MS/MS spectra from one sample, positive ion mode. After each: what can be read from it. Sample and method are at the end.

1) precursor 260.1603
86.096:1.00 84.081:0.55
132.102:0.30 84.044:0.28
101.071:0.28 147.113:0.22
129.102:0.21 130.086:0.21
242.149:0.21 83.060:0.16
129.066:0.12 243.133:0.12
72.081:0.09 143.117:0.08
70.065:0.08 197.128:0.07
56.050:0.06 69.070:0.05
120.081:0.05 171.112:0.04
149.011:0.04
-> C11H22N3O4+; most likely C11H21N3O4 as [M+H]+. No structure assigned. Likely class: Carboxylic acids and derivatives. RT = 76 s.
Peaks: 56.050 C3H6N+; 69.070 C5H9+; 70.065 C4H8N+; 72.081 C4H10N+; 83.060 C4H7N2+; 84.044 C4H6NO+; 84.081 C5H10N+; 86.096 C5H12N+; 101.071 C4H9N2O+; 120.081 C8H10N+; 129.066 C5H9N2O2+; 129.102 C6H13N2O+; 130.086 C6H12NO2+; 132.102 C6H14NO2+; 143.117 C7H15N2O+; 147.113 C6H15N2O2+; 171.112 C8H15N2O2+; 197.128 C10H17N2O2+; 242.149 C11H20N3O3+; 243.133 C11H19N2O4+
Chance of each structure for C11H21N3O4 [M+H]+: Gln-Ile, CCC(C)C(NC(=O)C(N)CCC(N)=O)C(=O)O (0.13); Gln-Leu, CC(C)CC(NC(=O)C(N)CCC(N)=O)C(=O)O (0.04); not listed (0.83)

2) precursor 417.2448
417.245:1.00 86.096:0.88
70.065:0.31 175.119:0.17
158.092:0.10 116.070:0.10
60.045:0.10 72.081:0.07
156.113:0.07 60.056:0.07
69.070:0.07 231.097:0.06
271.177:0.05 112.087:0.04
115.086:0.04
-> C17H33N6O6+; most likely C17H32N6O6 as [M+H]+. No structure assigned. RT = 78 s.
Peaks: 60.045 C2H6NO+; 69.070 C5H9+; 70.065 C4H8N+; 72.081 C4H10N+; 86.096 C5H12N+; 112.087 C5H10N3+; 115.086 C5H11N2O+; 116.070 C5H10NO2+; 156.113 C7H14N3O+; 158.092 C6H12N3O2+; 175.119 C6H15N4O2+; 231.097 C9H15N2O5+; 417.245 C17H33N6O6+ precursor

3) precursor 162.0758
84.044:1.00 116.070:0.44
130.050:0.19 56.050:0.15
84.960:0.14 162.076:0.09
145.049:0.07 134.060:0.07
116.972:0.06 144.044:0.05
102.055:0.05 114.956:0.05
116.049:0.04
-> Formula C6H11NO4, ion [M+H]+. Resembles Glutamic acid gamma methyl ester (COC(=O)CCC(N)C(=O)O) but not peak for peak; possibly an isomer. RT = 68 s.
Peaks: 56.050 C3H6N+; 84.044 C4H6NO+; 102.055 C4H8NO2+; 116.070 C5H10NO2+; 130.050 C5H8NO3+; 145.049 C6H9O4+; 162.076 C6H12NO4+ precursor

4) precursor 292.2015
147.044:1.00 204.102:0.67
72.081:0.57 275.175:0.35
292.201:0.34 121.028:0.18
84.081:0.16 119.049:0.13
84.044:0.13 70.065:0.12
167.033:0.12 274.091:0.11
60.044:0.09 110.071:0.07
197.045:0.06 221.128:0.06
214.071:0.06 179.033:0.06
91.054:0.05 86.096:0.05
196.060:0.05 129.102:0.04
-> C16H26N3O2+; most likely C16H25N3O2 as [M+H]+. No structure assigned. RT = 74 s.
Peaks: 60.044 C2H6NO+; 70.065 C4H8N+; 72.081 C4H10N+; 84.044 C4H6NO+; 84.081 C5H10N+; 86.096 C5H12N+; 91.054 C7H7+; 110.071 C5H8N3+; 119.049 C8H7O+; 121.028 C7H5O2+; 129.102 C6H13N2O+; 147.044 C9H7O2+; 204.102 C12H14NO2+; 221.128 C12H17N2O2+; 275.175 C16H23N2O2+; 292.201 C16H26N3O2+ precursor
Chance of each structure for C16H25N3O2 [M+H]+: NCCCCNCCCNC(=O)C=Cc1ccc(O)cc1 (in silico) (0.19); p-Coumaroyl spermidine, NCCCNCCCCNC(=O)C=Cc1ccc(O)cc1 (0.13); not listed (0.68)

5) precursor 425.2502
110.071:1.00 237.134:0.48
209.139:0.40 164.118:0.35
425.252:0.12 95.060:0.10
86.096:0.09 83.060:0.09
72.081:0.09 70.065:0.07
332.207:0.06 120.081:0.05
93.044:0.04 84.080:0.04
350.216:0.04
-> C19H33N6O5+; most likely C19H32N6O5 as [M+H]+. No structure assigned. Likely class: Polypeptides. RT = 80 s.
Peaks: 70.065 C4H8N+; 72.081 C4H10N+; 83.060 C4H7N2+; 84.080 C5H10N+; 86.096 C5H12N+; 93.044 C5H5N2+; 95.060 C5H7N2+; 110.071 C5H8N3+; 120.081 C8H10N+; 164.118 C9H14N3+; 209.139 C10H17N4O+; 237.134 C11H17N4O2+; 332.207 C17H26N5O2+; 425.252 C19H33N6O5+ precursor
Chance of each structure for C19H32N6O5 [M+H]+: CC(C)CC(NC(=O)C(NC(=O)C(N)Cc1cnc[nH]1)C(C)C)C(=O)NCC(=O)O (in silico) (0.14); CCC(C)C(NC(=O)C(NC(=O)C(N)Cc1cnc[nH]1)C(C)C)C(=O)NCC(=O)O (in silico) (0.05); not listed (0.81)

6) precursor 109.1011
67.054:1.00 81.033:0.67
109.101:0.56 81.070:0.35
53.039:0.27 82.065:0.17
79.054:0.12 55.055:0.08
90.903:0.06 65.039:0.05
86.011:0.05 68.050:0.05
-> Composition C8H13+; not identified further. Possibly formed in the source. RT = 75 s.
Peaks: 53.039 C4H5+; 55.055 C4H7+; 65.039 C5H5+; 67.054 C5H7+; 79.054 C6H7+; 81.070 C6H9+; 109.101 C8H13+ precursor

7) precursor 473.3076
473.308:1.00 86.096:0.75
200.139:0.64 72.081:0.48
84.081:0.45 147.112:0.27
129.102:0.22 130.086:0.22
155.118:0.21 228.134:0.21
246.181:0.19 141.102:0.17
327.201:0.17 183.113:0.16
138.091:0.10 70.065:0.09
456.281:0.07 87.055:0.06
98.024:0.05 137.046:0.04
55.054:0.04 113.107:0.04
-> C21H41N6O6+; most likely C21H40N6O6 as [M+H]+. No structure assigned. RT = 79 s.
Peaks: 55.054 C4H7+; 70.065 C4H8N+; 72.081 C4H10N+; 84.081 C5H10N+; 86.096 C5H12N+; 87.055 C3H7N2O+; 98.024 C4H4NO2+; 113.107 C6H13N2+; 129.102 C6H13N2O+; 130.086 C6H12NO2+; 137.046 C5H5N4O+; 138.091 C8H12NO+; 141.102 C7H13N2O+; 147.112 C6H15N2O2+; 155.118 C8H15N2O+; 183.113 C9H15N2O2+; 200.139 C9H18N3O2+; 228.134 C10H18N3O3+; 246.181 C11H24N3O3+; 327.201 C15H27N4O4+; 456.281 C21H38N5O6+; 473.308 C21H41N6O6+ precursor
Chance of each structure for C21H40N6O6 [M+H]+: CC(C)CC(NC(=O)C(N)CC(N)=O)C(=O)NC(C(=O)NC(CCCCN)C(=O)O)C(C)C (in silico) (0.17); CCC(C)C(NC(=O)C(N)CC(N)=O)C(=O)NC(C(=O)NC(CCCCN)C(=O)O)C(C)C (in silico) (0.05); not listed (0.78)

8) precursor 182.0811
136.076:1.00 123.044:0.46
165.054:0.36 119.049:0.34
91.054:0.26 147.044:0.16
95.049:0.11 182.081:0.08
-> Composition C9H12NO3+; not identified further. RT = 64 s.
Peaks: 91.054 C7H7+; 95.049 C6H7O+; 119.049 C8H7O+; 123.044 C7H7O2+; 136.076 C8H10NO+; 147.044 C9H7O2+; 165.054 C9H9O3+; 182.081 C9H12NO3+ precursor

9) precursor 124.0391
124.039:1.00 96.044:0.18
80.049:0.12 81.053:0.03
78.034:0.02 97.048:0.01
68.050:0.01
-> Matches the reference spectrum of nicotinic acid. Formula C6H5NO2, ion [M+H]+, structure O=C(O)c1cccnc1. Ambiguous: Isonicotinic acid (O=C(O)c1ccncc1) fits too. RT = 71 s.
Peaks: 68.050 C4H6N+; 78.034 C5H4N+; 80.049 C5H6N+; 96.044 C5H6NO+; 124.039 C6H6NO2+ precursor

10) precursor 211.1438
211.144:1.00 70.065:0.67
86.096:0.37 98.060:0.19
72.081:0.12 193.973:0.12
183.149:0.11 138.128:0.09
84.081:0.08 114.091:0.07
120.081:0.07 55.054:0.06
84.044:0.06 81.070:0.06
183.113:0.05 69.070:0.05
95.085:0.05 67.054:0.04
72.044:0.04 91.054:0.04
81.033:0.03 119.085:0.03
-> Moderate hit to Cyclo(proline-leucine), CC(C)CC1NC(=O)C2CCCN2C1=O; C11H18N2O2 as [M+H]+. The formula is firmer than the structure. RT = 70 s.
Peaks: 70.065 C4H8N+; 72.044 C3H6NO+; 86.096 C5H12N+; 98.060 C5H8NO+; 114.091 C6H12NO+; 138.128 C9H16N+; 183.149 C10H19N2O+; 211.144 C11H19N2O2+ precursor

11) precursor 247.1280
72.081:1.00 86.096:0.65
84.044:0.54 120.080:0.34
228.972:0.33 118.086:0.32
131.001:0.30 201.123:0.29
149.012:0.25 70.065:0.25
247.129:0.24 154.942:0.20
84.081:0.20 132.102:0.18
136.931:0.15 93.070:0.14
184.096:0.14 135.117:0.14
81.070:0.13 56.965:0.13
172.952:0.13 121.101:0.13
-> C10H19N2O5+; most likely C10H18N2O5 as [M+H]+. No structure assigned. RT = 72 s.
Peaks: 70.065 C4H8N+; 72.081 C4H10N+; 81.070 C6H9+; 84.044 C4H6NO+; 84.081 C5H10N+; 86.096 C5H12N+; 93.070 C7H9+; 118.086 C5H12NO2+; 120.080 C8H10N+; 121.101 C9H13+; 132.102 C6H14NO2+; 184.096 C9H14NO3+; 201.123 C9H17N2O3+; 247.129 C10H19N2O5+ precursor
Chance of each structure for C10H18N2O5 [M+H]+: gamma-glutamylvaline, CC(C)C(NC(=O)CCC(N)C(=O)O)C(=O)O (0.12); 2-amino-5-[[(1S)-1-carboxybutyl]amino]-5-oxopentanoic acid, CCCC(NC(=O)CCC(N)C(=O)O)C(=O)O (0.04); not listed (0.84)

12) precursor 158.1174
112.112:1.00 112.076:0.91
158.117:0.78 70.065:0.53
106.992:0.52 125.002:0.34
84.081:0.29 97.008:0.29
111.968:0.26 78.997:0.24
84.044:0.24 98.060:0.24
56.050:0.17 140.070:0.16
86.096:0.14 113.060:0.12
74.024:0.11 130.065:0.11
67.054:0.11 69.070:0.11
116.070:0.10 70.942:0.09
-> Composition C8H16NO2+; not identified further. RT = 64 s.
Peaks: 56.050 C3H6N+; 67.054 C5H7+; 69.070 C5H9+; 70.065 C4H8N+; 74.024 C2H4NO2+; 84.044 C4H6NO+; 84.081 C5H10N+; 86.096 C5H12N+; 98.060 C5H8NO+; 112.076 C6H10NO+; 112.112 C7H14N+; 113.060 C6H9O2+; 116.070 C5H10NO2+; 158.117 C8H16NO2+ precursor

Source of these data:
Sample origin: Mus musculus
Mass spectrometer: Q Exactive
Study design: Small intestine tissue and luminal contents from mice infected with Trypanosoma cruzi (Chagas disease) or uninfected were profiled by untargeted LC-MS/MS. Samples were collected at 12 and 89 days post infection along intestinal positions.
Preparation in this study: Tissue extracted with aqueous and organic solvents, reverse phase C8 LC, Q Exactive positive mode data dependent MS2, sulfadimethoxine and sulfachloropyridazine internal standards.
Health: healthy
Time: 89 days post infection
Treatment: uninfected control
Material: small intestine tissue
Distance from anus: 10 cm
Method: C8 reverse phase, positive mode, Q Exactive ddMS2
Setting: ileum
Title: Mice GIMap Small-Intestine Positive
